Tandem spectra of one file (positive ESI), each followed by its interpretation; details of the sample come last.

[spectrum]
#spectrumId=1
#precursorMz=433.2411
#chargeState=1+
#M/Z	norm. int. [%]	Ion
415.2351	33
397.2221	16	C21H33O7+ (loss of 2 H2O)
245.1377	40	C12H21O5+
227.1275	100	C12H19O4+
189.1120	58	C9H17O4+
171.1022	11	C9H15O3+
161.0965	9	C11H13O+
153.0905	12	C9H13O2+
135.0805	13
125.0960	77
119.0854	9	C9H11+
111.0803	10	C7H11O+
109.1011	9	C8H13+
107.0854	26	C8H11+
99.0442	12	C5H7O2+
97.1011	61	C7H13+
95.0855	9	C7H11+
93.0697	14	C7H9+
83.0855	18	C6H11+
81.0699	12	C6H9+
79.0544	10	C6H7+
67.0545	11	C5H7+
-> Best ion formula, uncertain: C21H37O9+. Retention 4.6 min.

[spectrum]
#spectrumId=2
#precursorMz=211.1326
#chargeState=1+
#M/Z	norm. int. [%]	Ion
211.1319	26	precursor
193.1222	46	C12H17O2+ (loss of H2O)
175.1115	25	C12H15O+ (loss of 2 H2O)
169.1002	29
167.0701	31	C9H11O3+ (loss of C3H8)
153.0909	100	C9H13O2+ (loss of C3H6O)
151.1118	34	C10H15O+ (loss of C2H4O2)
135.0804	34
133.1011	46	C10H13+ (loss of C2H6O3)
125.0962	23
123.0803	39
119.0853	34	C9H11+ (loss of C3H8O3)
109.1011	23	C8H13+
109.0645	44	C7H9O+
107.0854	72	C8H11+
105.0697	41	C8H9+
99.0440	87	C5H7O2+
95.0853	38	C7H11+
95.0489	30	C6H7O+
93.0697	38	C7H9+
81.0698	38	C6H9+
71.0493	37	C4H7O+
-> Ion C12H19O3+, likely [M+H]+ of C12H18O3; structure open. Confidence 0.79. Retention 4.5 min.

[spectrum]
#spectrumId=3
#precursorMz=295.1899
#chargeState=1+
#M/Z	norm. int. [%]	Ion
295.1888	40	precursor
277.2153	73
209.1171	100	C12H17O3+ (loss of C5H10O)
165.1275	36	C11H17O+
151.1116	39	C10H15O+
127.1118	37	C8H15O+
125.0960	36
125.0595	52	C7H9O2+
121.1010	41
119.0851	34	C9H11+
111.0802	34	C7H11O+
109.1011	39	C8H13+
109.0647	34	C7H9O+
107.0855	57	C8H11+
99.0804	38	C6H11O+
99.0438	34	C5H7O2+
97.0646	33	C6H9O+
95.0854	61	C7H11+
95.0490	42	C6H7O+
93.0698	61	C7H9+
81.0699	55	C6H9+
67.0545	36	C5H7+
-> Ion formula C17H27O4+; adduct and structure open. Confidence 1.00. Retention 4.6 min.

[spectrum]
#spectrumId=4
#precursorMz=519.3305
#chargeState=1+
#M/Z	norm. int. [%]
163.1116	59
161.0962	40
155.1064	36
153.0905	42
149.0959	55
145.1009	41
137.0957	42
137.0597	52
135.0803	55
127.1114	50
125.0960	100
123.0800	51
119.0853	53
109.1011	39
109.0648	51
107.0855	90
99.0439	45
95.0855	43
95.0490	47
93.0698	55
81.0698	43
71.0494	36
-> Not annotated. Retention 4.5 min.

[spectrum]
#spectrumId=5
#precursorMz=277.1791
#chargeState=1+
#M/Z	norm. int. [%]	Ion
277.1798	100	precursor
259.1691	42	C17H23O2+ (loss of H2O)
191.1063	37	C12H15O2+ (loss of C5H10O)
149.1323	41	C11H17+
149.0962	40	C10H13O+
147.1165	39	C11H15+
145.1009	33	C11H13+
135.1166	55	C10H15+
133.1010	45	C10H13+
123.0803	32
121.1008	52
119.0854	48	C9H11+
109.1010	43	C8H13+
109.0647	40	C7H9O+
107.0855	69	C8H11+
105.0698	36	C8H9+
95.0854	64	C7H11+
93.0698	84	C7H9+
81.0699	60	C6H9+
79.0543	40	C6H7+
69.0701	31	C5H9+
67.0545	32	C5H7+
-> Ion formula C17H25O3+; adduct and structure open. Confidence 0.99. Retention 4.6 min.

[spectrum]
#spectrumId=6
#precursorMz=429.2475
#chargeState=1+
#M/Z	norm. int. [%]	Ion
429.2483	48	precursor
411.2387	13	C22H35O7+ (loss of H2O)
241.1431	23	C13H21O4+
227.1274	22	C12H19O4+
203.1275	54	C10H19O4+
189.1118	59	C9H17O4+
149.0958	12	C10H13O+
139.1116	79	C9H15O+
125.0960	96
121.1011	63
107.0854	30	C8H11+
97.1011	100	C7H13+
97.0647	13	C6H9O+
95.0855	17	C7H11+
93.0699	32	C7H9+
83.0856	30	C6H11+
83.0491	12	C5H7O+
81.0699	40	C6H9+
79.0543	18	C6H7+
69.0701	28	C5H9+
67.0545	20	C5H7+
55.0547	28	C4H7+
-> Ion formula C22H37O8+; adduct and structure open. Confidence 0.98. Retention 4.8 min.

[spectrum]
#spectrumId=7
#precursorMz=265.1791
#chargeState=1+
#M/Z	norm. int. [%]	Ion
265.1794	100	precursor
247.1685	41	C16H23O2+ (loss of H2O)
247.1326	32
219.1746	37	C15H23O+ (loss of CH2O2)
151.1117	42	C10H15O+
149.0960	39	C10H13O+
145.1014	27	C11H13+
137.0961	31	C9H13O+
135.0807	34
133.1006	32	C10H13+
123.0803	26
121.1014	31
121.0650	30	C8H9O+
119.0855	36	C9H11+
109.0647	30	C7H9O+
107.0854	38	C8H11+
99.0802	34	C6H11O+
95.0854	42	C7H11+
95.0490	43	C6H7O+
93.0698	44	C7H9+
81.0700	44	C6H9+
71.0857	32	C5H11+
-> Ion formula C16H25O3+; adduct and structure open. Confidence 1.00. Retention 4.7 min.

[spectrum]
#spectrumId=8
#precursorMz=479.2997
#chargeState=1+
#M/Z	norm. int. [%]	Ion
163.1115	14	C11H15O+
149.0960	12	C10H13O+
137.0959	12	C9H13O+
137.0594	13	C8H9O2+
135.0803	10
133.1010	11	C10H13+
127.1116	13	C8H15O+
125.0959	42
123.0803	18
121.1010	10
109.1010	10	C8H13+
109.0648	14	C7H9O+
107.0855	14	C8H11+
101.0596	12	C5H9O2+
99.0438	16	C5H7O2+
97.0647	13	C6H9O+
95.0854	18	C7H11+
93.0698	14	C7H9+
83.0492	19	C5H7O+
81.0700	12	C6H9+
59.0495	100	C3H7O+
55.0547	15	C4H7+
-> Ion formula C27H43O7+; adduct and structure open. Confidence 0.93. Retention 4.5 min.

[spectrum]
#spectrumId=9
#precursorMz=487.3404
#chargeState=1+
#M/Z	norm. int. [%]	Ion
197.1172	26	C11H17O3+
189.1120	48	C9H17O4+
163.1122	50	C11H15O+
161.0962	36	C11H13O+
155.1065	34	C9H15O2+
149.0961	29	C10H13O+
137.0961	34	C9H13O+
137.0596	34	C8H9O2+
135.0803	35
133.1009	48	C10H13+
127.1117	39	C8H15O+
125.0959	100
123.0802	34
119.0852	33	C9H11+
109.1010	61	C8H13+
109.0647	37	C7H9O+
107.0853	70	C8H11+
97.1009	45	C7H13+
95.0855	37	C7H11+
93.0698	40	C7H9+
81.0700	40	C6H9+
71.0494	30	C4H7O+
-> Ion formula C30H47O5+; adduct and structure open. Confidence 0.99. Retention 4.5 min.

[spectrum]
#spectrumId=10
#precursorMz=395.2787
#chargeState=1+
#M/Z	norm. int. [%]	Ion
193.1585	15	C13H21O+
189.1272	17	C13H17O+
163.1114	18	C11H15O+
155.1065	21	C9H15O2+
149.0960	15	C10H13O+
147.1165	15	C11H15+
135.0802	16
133.1007	20	C10H13+
127.1116	35	C8H15O+
125.0960	100
123.0806	24
109.1012	18	C8H13+
109.0646	19	C7H9O+
107.0854	28	C8H11+
99.0804	16	C6H11O+
99.0438	15	C5H7O2+
95.0857	18	C7H11+
93.0697	19	C7H9+
85.0647	14	C5H9O+
81.0700	16	C6H9+
71.0493	18	C4H7O+
69.0336	24	C4H5O+
-> Formula only (level 4): ion C23H39O5+; adduct uncertain. Retention 4.7 min.

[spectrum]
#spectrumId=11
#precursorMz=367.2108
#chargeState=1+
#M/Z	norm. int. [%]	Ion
367.2107	100	precursor
349.2031	35
335.0907	24
275.1998	46	C18H27O2+ (loss of C2H4O4)
223.1322	43	C13H19O3+
205.1219	78	C13H17O2+
167.1064	25	C10H15O2+
163.1113	26	C11H15O+
149.0958	27	C10H13O+
133.1010	25	C10H13+
125.0961	43
123.0806	42
109.1011	23	C8H13+
109.0646	34	C7H9O+
107.0856	44	C8H11+
105.0698	25	C8H9+
99.0440	64	C5H7O2+
97.0647	23	C6H9O+
95.0855	43	C7H11+
95.0489	27	C6H7O+
93.0696	30	C7H9+
81.0699	39	C6H9+
-> Ion formula C20H31O6+; adduct and structure open. This ion alone may not settle the call. Confidence 0.96. Retention 4.6 min.

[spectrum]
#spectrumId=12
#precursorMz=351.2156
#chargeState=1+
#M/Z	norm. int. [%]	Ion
351.2148	100	precursor
333.2044	15
163.1116	13	C11H15O+
149.0960	14	C10H13O+
147.1167	15	C11H15+
137.0959	14	C9H13O+
137.0595	15	C8H9O2+
133.1010	17	C10H13+
125.0958	16
123.0798	18
121.1007	17
119.0855	18	C9H11+
111.0805	19	C7H11O+
109.1012	15	C8H13+
109.0646	14	C7H9O+
107.0853	23	C8H11+
105.0696	15	C8H9+
99.0439	26	C5H7O2+
95.0853	23	C7H11+
93.0698	29	C7H9+
81.0700	19	C6H9+
67.0545	14	C5H7+
-> Ion C20H31O5+, likely [M+H]+ of C20H30O5; structure open. Confidence 0.78. Retention 4.5 min.

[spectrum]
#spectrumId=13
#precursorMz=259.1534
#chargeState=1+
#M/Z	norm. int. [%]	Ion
259.1511	23	precursor
241.1589	15
203.1273	75	C10H19O4+ (loss of C3H4O)
199.1688	27
171.1165	14
159.1169	20	C12H15+
157.1009	23	C12H13+
149.0959	19	C10H13O+
145.1007	18	C11H13+
139.1116	100	C9H15O+
131.0850	17	C10H11+
121.1011	88
107.0854	18	C8H11+
105.0698	15	C8H9+
97.1011	23	C7H13+
97.0646	27	C6H9O+
95.0856	25	C7H11+
93.0699	37	C7H9+
81.0700	51	C6H9+
79.0546	17	C6H7+
69.0702	33	C5H9+
55.0546	15	C4H7+
-> Ion formula C13H23O5+; adduct and structure open. Confidence 0.99. Retention 4.8 min.

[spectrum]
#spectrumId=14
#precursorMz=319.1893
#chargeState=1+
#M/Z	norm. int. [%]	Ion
319.1888	100	precursor
301.1790	34	C19H25O3+ (loss of H2O)
165.0910	28	C10H13O2+
151.1118	28	C10H15O+
149.0960	77	C10H13O+
147.1168	30	C11H15+
147.0802	27	C10H11O+
145.1009	34	C11H13+
137.0960	29	C9H13O+
135.0803	38
133.1010	30	C10H13+
123.0803	26
121.1010	26
119.0853	37	C9H11+
109.0645	57	C7H9O+
107.0853	36	C8H11+
99.0439	36	C5H7O2+
95.0854	47	C7H11+
95.0490	28	C6H7O+
93.0696	41	C7H9+
81.0699	34	C6H9+
71.0494	26	C4H7O+
-> Ion formula C19H27O4+; adduct and structure open. Confidence 0.93. Retention 4.6 min.

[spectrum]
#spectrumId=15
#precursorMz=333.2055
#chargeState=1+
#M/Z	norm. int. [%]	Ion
333.2050	100	precursor
315.1952	20	C20H27O3+ (loss of H2O)
189.1270	29	C13H17O+
163.1112	30	C11H15O+
161.0960	20	C11H13O+
159.1172	20	C12H15+
149.0960	18	C10H13O+
145.1012	20	C11H13+
135.0804	22
133.1010	19	C10H13+
131.0854	18	C10H11+
123.0803	28
121.1012	24
121.0645	21	C8H9O+
109.0646	26	C7H9O+
107.0857	28	C8H11+
105.0696	18	C8H9+
99.0440	25	C5H7O2+
97.0646	22	C6H9O+
95.0490	21	C6H7O+
93.0697	19	C7H9+
81.0701	20	C6H9+
-> Ion formula C20H29O4+; adduct and structure open. Confidence 1.00. Retention 4.7 min.

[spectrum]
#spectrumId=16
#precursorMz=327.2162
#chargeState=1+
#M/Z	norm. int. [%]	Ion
163.0753	79	C10H11O2+
151.0752	22	C9H11O2+
137.0596	100	C8H9O2+
135.0802	16
133.0646	46	C9H9O+
131.0491	21	C9H7O+
125.0955	24
123.0805	15
121.1011	15
121.0649	16	C8H9O+
109.1010	15	C8H13+
109.0647	16	C7H9O+
107.0854	17	C8H11+
107.0491	15	C7H7O+
105.0699	18	C8H9+
99.0803	15	C6H11O+
95.0854	26	C7H11+
93.0696	19	C7H9+
91.0542	17	C7H7+
81.0699	20	C6H9+
71.0857	14	C5H11+
67.0545	15	C5H7+
-> Ion formula C18H31O5+; adduct and structure open. Confidence 0.93. Retention 4.7 min.

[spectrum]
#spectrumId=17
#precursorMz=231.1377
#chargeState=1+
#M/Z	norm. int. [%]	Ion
231.1391	100	precursor
213.1270	40	C15H17O+ (loss of H2O)
189.1266	22	C13H17O+ (loss of C2H2O)
185.1319	21	C14H17+ (loss of CH2O2)
175.0968	20
173.0960	78	C12H13O+ (loss of C3H6O)
171.1168	35	C13H15+ (loss of C2H4O2)
159.1167	12	C12H15+ (loss of C3H4O2)
157.1009	13	C12H13+ (loss of C3H6O2)
145.1009	34	C11H13+ (loss of C4H6O2)
143.0854	16	C11H11+ (loss of C4H8O2)
121.1010	12
119.0853	16	C9H11+
111.0803	21	C7H11O+
110.1046	13
109.1012	14	C8H13+
107.0851	14	C8H11+
93.0697	12	C7H9+
83.0855	45	C6H11+
81.0698	12	C6H9+
67.0545	17	C5H7+
55.0547	13	C4H7+
-> Ion formula C15H19O2+; adduct and structure open. Confidence 1.00. Retention 4.5 min.

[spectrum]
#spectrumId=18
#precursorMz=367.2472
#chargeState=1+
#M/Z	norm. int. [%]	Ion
367.2478	40	precursor
335.0910	34
275.1999	100	C18H27O2+ (loss of C3H8O3)
223.1326	46	C13H19O3+
205.1219	82	C13H17O2+
167.1067	35	C10H15O2+
163.1115	34	C11H15O+
151.1114	33	C10H15O+
149.0960	54	C10H13O+
145.1012	38	C11H13+
141.0909	33	C8H13O2+
133.1011	47	C10H13+
125.0959	41
121.1011	42
109.0648	36	C7H9O+
107.0854	44	C8H11+
99.0803	43	C6H11O+
99.0439	57	C5H7O2+
95.0854	46	C7H11+
93.0698	44	C7H9+
81.0699	34	C6H9+
71.0857	41	C5H11+
-> Ion C21H35O5+, likely [M+H]+ of C21H34O5; structure open. Confidence 0.75. Retention 4.5 min.

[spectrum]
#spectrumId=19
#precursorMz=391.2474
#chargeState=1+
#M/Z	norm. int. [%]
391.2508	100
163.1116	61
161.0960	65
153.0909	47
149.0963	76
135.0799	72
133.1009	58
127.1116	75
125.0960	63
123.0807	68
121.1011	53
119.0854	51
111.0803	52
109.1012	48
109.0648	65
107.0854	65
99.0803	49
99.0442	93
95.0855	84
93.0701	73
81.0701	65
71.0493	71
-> Unknown. Retention 4.8 min.

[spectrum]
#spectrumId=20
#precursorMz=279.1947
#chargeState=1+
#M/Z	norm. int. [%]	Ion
279.1947	87	precursor
261.1833	45
261.1489	48
204.0439	58
175.1113	44	C12H15O+
163.1121	40	C11H15O+
149.0959	52	C10H13O+
135.0804	52
133.1007	42	C10H13+
121.1011	58
119.0852	42	C9H11+
111.0805	61	C7H11O+
109.1010	53	C8H13+
109.0647	95	C7H9O+
107.0854	67	C8H11+
105.0696	53	C8H9+
99.0804	44	C6H11O+
95.0855	100	C7H11+
95.0491	46	C6H7O+
93.0697	60	C7H9+
81.0700	93	C6H9+
71.0494	42	C4H7O+
-> Ion formula C17H27O3+; adduct and structure open. Confidence 0.99. Retention 4.6 min.

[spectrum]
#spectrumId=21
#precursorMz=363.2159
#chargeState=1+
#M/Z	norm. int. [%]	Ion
363.2155	100	precursor
289.1778	52
205.1221	88	C13H17O2+
193.1217	42	C12H17O2+
191.1068	38	C12H15O2+
175.1114	48	C12H15O+
163.0754	75	C10H11O2+
149.0961	51	C10H13O+
147.1167	42	C11H15+
135.0805	51
127.1116	62	C8H15O+
125.0956	49
119.0856	45	C9H11+
111.0803	44	C7H11O+
109.1009	59	C8H13+
109.0647	53	C7H9O+
107.0856	71	C8H11+
99.0440	44	C5H7O2+
95.0856	53	C7H11+
93.0698	60	C7H9+
85.0649	39	C5H9O+
81.0700	51	C6H9+
-> Ion formula C21H31O5+; adduct and structure open. Confidence 0.99. Retention 4.7 min.

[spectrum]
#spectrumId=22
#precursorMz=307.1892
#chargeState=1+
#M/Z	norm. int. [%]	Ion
307.1892	100	precursor
289.1793	63	C18H25O3+ (loss of H2O)
193.1222	34	C12H17O2+
191.1065	21	C12H15O2+
163.1115	39	C11H15O+
149.0961	28	C10H13O+
145.1013	22	C11H13+
135.0803	28
123.0805	32
121.1007	23
119.0853	31	C9H11+
109.0648	32	C7H9O+
107.0854	32	C8H11+
105.0699	21	C8H9+
99.0802	24	C6H11O+
99.0441	31	C5H7O2+
97.0646	23	C6H9O+
95.0855	39	C7H11+
95.0490	36	C6H7O+
93.0696	28	C7H9+
81.0698	27	C6H9+
71.0857	22	C5H11+
-> Ion formula C18H27O4+; adduct and structure open. Confidence 0.97. Retention 4.6 min.

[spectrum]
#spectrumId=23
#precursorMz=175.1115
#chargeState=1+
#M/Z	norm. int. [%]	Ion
175.1116	100	precursor
160.0879	6	C11H12O+•
160.0515	6
157.1011	20	C12H13+ (loss of H2O)
147.1166	19	C11H15+ (loss of CO)
147.0804	16	C10H11O+ (loss of C2H4)
142.0777	10	C11H10+•
133.1009	36	C10H13+ (loss of C2H2O)
133.0645	10	C9H9O+ (loss of C3H6)
131.0855	13	C10H11+ (loss of C2H4O)
129.0695	8	C10H9+ (loss of C2H6O)
119.0854	43	C9H11+ (loss of C3H4O)
119.0491	4	C8H7O+ (loss of C4H8)
117.0697	6	C9H9+ (loss of C3H6O)
107.0854	5	C8H11+ (loss of C4H4O)
105.0698	28	C8H9+ (loss of C4H6O)
95.0852	4	C7H11+ (loss of C5H4O)
93.0699	6	C7H9+ (loss of C5H6O)
91.0541	16	C7H7+ (loss of C5H8O)
81.0699	7	C6H9+ (loss of C6H6O)
79.0543	4	C6H7+ (loss of C6H8O)
67.0541	3	C5H7+
-> Ion formula C12H15O+; adduct and structure open. Confidence 1.00. Retention 4.5 min.

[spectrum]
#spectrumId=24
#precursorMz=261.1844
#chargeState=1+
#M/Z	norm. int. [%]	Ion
261.1848	100	precursor
243.1747	27	C17H23O+ (loss of H2O)
243.1380	20
175.1120	47	C12H15O+ (loss of C5H10O)
173.1321	19	C13H17+ (loss of C4H8O2)
173.0959	21	C12H13O+ (loss of C5H12O)
159.1166	19	C12H15+
157.1010	20	C12H13+
145.1007	30	C11H13+
135.0802	19
133.1009	27	C10H13+
131.0854	25	C10H11+
123.0803	20
121.1014	19
121.0649	25	C8H9O+
119.0856	32	C9H11+
107.0854	23	C8H11+
105.0698	30	C8H9+
95.0855	33	C7H11+
95.0490	26	C6H7O+
93.0697	26	C7H9+
81.0700	32	C6H9+
-> Ion formula C17H25O2+; adduct and structure open. Confidence 1.00. Retention 4.5 min.

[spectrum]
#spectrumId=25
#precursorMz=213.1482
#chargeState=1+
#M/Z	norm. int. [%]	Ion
175.0964	43
171.1167	13
157.1005	12
157.0853	28	C8H13O3+ (loss of C4H8)
153.0912	17	C9H13O2+ (loss of C3H8O)
149.1323	15	C11H17+ (loss of CH2O2 + H2O)
135.1169	11	C10H15+ (loss of C2H6O3)
131.0856	10	C10H11+ (loss of C2H10O3)
121.1010	12
121.0647	14
111.0804	53	C7H11O+
107.0853	21	C8H11+
97.0648	10	C6H9O+
95.0855	25	C7H11+
93.0699	50	C7H9+
91.0544	13	C7H7+
83.0856	100	C6H11+
81.0700	47	C6H9+
79.0544	21	C6H7+
69.0701	24	C5H9+
67.0546	36	C5H7+
55.0547	30	C4H7+
-> Ion formula C12H21O3+; adduct and structure open. Confidence 1.00. Retention 4.4 min.

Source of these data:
Organism: Homo sapiens
Mass spectrometer: Q Exactive
This injection: extract: ethanol-water (9:1); time: visit 1; method: C18 reverse phase, positive mode, Q Exactive; material: stool; treatment: sleep restriction/sleep loss
Data set: ONR Primary - Stool
